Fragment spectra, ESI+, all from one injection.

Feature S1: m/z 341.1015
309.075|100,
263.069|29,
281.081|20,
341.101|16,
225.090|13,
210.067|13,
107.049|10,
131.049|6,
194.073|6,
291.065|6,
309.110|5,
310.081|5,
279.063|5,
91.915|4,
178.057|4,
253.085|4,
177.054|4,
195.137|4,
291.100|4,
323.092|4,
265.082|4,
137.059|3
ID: Ion C19H17O6+, likely [M+H]+ of C19H16O6; structure open. Estimated probability 0.77. Observed at 5.0 min.

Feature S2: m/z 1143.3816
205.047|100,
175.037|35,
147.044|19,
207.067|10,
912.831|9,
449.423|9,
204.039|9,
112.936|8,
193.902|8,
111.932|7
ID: No confident match or formula. Observed at 5.0 min.

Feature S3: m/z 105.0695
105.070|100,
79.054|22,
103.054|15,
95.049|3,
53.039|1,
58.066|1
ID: Composition C8H9+; not identified further. May be an in-source fragment. Estimated probability 1.00. Observed at 5.1 min.

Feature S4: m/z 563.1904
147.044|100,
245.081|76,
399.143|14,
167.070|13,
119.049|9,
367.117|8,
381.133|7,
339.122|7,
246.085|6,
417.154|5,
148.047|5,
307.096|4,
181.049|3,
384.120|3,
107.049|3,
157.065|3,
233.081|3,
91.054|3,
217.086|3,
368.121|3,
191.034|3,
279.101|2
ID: Composition C31H31O10+; not identified further. Estimated probability 0.95. Observed at 5.1 min.
Chance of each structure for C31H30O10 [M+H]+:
  8% COC(=O)C=Cc1cc(OC)c2c(c1)C(COC(=O)C=Cc1ccc(O)cc1)C(c1cc(OC)c(O)c(OC)c1)O2 (in silico)
  6% COc1cc(C=C(C=O)C(=Cc2cc(OC)c(O)c(OC)c2)COC(=O)C=Cc2ccc(O)cc2)cc(OC)c1O (in silico)
  86% none of these

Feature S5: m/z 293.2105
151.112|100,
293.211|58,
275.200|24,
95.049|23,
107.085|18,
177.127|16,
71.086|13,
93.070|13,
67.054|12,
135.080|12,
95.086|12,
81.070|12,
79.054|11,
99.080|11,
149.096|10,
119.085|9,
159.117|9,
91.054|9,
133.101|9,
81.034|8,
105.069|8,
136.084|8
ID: Composition C18H29O3+; not identified further. Estimated probability 1.00. Observed at 5.1 min.

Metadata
Source given for the study: C57BL/6N
MS platform: Q Exactive
Study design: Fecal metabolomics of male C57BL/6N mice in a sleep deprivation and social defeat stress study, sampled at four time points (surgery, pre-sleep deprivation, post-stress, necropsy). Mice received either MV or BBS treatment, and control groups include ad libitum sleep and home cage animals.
Material: rodent bedding
Extract: methanol-water (1:1)
Method: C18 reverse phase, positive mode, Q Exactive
Time: post stress
Latitude and longitude as deposited: 42.06 N, 87.67 W
Study: ONR Primary - Stool
